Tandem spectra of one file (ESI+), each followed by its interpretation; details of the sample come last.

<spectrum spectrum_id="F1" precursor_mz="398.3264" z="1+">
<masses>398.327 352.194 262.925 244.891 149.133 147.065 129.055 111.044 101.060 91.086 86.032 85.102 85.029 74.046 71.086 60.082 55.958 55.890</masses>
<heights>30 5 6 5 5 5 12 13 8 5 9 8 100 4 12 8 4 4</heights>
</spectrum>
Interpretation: The ion is C23H44NO4+. Class: Fatty Acyls. Estimated probability 0.98. Observed at 310 s.

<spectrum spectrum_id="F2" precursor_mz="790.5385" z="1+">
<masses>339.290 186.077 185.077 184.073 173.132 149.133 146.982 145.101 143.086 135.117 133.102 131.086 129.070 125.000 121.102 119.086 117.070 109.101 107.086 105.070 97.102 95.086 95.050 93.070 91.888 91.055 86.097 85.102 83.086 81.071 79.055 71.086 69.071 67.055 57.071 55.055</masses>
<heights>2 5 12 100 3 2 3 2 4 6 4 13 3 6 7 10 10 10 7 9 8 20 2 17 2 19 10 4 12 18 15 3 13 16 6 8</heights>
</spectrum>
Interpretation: The ion is C45H77NO8P+. Estimated probability 0.92. Observed at 423 s.

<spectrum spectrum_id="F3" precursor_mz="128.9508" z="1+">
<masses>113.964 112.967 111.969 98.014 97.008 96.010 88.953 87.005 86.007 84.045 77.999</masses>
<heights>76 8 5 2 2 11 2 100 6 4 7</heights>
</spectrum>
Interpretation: No confident match or formula. Observed at 280 s.

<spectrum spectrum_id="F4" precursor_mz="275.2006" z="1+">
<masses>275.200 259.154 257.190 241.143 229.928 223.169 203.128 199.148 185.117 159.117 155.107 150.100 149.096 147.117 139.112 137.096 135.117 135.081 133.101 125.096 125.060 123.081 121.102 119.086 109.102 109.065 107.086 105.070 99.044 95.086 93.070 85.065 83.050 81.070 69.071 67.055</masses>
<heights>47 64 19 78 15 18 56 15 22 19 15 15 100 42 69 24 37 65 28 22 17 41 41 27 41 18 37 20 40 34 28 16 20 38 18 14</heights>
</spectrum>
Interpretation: The ion is C18H27O2+. Class: Prenol lipids. Estimated probability 1.00. Observed at 194 s.

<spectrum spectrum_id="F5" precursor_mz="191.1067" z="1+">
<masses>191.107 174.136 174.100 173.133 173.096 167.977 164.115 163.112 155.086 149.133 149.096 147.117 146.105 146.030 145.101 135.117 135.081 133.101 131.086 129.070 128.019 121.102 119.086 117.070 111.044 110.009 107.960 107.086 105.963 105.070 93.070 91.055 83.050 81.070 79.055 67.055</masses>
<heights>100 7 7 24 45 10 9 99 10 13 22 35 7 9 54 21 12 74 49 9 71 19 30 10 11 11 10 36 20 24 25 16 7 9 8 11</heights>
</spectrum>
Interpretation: The ion is C12H15O2+. May be an in-source fragment. Estimated probability 1.00. Observed at 195 s.

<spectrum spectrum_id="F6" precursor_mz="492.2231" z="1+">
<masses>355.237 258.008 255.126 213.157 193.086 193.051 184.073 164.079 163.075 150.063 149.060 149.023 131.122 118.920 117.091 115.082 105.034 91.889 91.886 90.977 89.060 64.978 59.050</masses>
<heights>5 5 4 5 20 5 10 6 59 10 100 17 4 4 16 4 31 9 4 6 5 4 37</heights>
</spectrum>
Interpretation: Likely formula C25H30O9 ([M+NH4]+, ion C25H34NO9+). Estimated probability 0.97. Observed at 283 s.

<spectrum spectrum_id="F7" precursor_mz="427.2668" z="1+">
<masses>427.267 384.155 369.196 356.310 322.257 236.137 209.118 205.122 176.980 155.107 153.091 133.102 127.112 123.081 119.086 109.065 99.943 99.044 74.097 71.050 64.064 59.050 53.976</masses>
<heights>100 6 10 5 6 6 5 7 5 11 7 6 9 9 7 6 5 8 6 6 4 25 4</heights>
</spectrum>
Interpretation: Likely formula C21H40O7 ([M+Na]+, ion C21H40NaO7+). Another ion of the same compound would help confirm this. Estimated probability 0.91. Observed at 232 s.

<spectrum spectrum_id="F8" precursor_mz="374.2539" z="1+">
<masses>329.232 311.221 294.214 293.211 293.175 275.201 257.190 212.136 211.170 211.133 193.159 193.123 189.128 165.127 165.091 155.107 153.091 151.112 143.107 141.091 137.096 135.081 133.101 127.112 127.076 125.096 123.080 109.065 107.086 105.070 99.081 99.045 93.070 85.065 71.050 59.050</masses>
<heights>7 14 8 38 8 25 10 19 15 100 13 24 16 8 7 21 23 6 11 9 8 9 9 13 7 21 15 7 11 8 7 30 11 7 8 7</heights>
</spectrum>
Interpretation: Likely formula C19H32O6 ([M+NH4]+, ion C19H36NO6+). Estimated probability 0.90. Observed at 197 s.

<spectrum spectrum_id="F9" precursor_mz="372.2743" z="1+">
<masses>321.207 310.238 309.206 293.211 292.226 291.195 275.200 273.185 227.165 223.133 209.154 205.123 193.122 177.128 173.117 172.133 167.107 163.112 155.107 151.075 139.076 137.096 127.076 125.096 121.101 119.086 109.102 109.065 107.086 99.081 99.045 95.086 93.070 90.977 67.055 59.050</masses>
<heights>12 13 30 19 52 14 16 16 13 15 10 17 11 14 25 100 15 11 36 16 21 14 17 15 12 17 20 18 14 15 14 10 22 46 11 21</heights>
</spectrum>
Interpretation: The ion is C20H38NO5+. Estimated probability 0.98. Observed at 226 s.

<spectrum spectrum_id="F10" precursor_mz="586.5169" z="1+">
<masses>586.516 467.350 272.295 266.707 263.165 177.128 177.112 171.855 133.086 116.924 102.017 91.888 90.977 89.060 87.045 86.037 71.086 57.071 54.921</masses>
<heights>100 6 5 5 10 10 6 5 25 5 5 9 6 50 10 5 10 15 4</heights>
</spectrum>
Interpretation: Lipid Cer 36:2;O2 (C36H69NO3, [M+Na]+); chains and positions are not fixed. Another ion of the same compound would help confirm this. Estimated probability 0.90. Observed at 377 s.

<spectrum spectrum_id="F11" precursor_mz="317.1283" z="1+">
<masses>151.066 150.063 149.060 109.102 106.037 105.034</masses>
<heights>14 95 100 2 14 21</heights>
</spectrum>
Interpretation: Unassigned. Observed at 303 s.

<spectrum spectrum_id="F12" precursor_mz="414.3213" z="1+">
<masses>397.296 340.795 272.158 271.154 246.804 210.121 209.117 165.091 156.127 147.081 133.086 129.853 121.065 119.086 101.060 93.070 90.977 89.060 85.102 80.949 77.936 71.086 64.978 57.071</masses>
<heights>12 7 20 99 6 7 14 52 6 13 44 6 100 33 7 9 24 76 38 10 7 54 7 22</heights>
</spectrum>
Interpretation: The ion is C23H44NO5+. Estimated probability 1.00. Observed at 355 s.

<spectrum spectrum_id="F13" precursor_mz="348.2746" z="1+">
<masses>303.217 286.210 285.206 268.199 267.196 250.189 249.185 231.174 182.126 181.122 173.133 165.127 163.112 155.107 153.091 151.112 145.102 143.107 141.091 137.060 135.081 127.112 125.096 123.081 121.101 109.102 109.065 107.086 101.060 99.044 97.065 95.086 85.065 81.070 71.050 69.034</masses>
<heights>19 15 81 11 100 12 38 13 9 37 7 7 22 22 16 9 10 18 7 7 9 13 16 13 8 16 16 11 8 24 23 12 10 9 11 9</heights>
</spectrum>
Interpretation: Likely formula C18H34O5 ([M+NH4]+, ion C18H38NO5+). Estimated probability 0.92. Observed at 187 s.

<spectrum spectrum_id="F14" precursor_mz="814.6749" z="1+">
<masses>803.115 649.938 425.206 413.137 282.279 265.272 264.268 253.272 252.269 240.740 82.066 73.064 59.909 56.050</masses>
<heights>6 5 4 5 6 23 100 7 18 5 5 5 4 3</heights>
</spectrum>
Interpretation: Lipid HexCer 41:1;O3 (C47H91NO9, [M+H]+); chains and positions are not fixed. Estimated probability 0.94. Observed at 454 s.

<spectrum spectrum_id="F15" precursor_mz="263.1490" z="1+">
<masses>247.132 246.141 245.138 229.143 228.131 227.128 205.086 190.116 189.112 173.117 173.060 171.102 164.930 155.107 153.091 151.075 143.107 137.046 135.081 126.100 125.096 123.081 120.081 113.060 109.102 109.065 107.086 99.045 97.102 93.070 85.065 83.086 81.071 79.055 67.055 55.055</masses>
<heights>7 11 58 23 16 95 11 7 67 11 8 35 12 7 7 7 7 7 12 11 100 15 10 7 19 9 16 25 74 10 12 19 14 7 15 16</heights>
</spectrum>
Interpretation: Formula only (level 4): C12H22O6, [M+H]+. Observed at 177 s.

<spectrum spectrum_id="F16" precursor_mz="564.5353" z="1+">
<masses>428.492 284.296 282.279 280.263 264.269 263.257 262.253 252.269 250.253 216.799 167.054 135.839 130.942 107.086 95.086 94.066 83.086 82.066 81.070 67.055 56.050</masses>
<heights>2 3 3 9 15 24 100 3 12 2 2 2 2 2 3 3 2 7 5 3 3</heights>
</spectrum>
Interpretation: Likely formula C36H69NO3 ([M+H]+, ion C36H70NO3+). Estimated probability 0.95. Observed at 436 s.

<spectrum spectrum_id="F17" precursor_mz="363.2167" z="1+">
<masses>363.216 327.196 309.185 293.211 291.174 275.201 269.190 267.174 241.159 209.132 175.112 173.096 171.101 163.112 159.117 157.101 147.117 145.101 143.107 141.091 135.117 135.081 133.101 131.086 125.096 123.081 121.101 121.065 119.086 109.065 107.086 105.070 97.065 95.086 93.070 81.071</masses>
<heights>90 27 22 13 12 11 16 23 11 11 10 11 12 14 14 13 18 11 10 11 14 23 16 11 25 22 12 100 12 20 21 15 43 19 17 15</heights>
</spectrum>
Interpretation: [M+H]+ of C21H30O5. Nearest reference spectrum Hydrocortisone, CC12CCC(=O)C=C1CCC1C2C(O)CC2(C)C1CCC2(O)C(=O)CO; the fit is partial, so an isomer is as likely. Observed at 207 s.

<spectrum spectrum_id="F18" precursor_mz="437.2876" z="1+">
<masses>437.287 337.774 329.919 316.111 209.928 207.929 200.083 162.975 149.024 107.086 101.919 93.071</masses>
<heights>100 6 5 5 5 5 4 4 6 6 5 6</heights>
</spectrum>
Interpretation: Unassigned. Observed at 214 s.

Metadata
Sample origin: Homo sapiens
Mass spectrometer: Q Exactive
Study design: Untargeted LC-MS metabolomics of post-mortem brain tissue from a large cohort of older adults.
Material: brain tissue
Title: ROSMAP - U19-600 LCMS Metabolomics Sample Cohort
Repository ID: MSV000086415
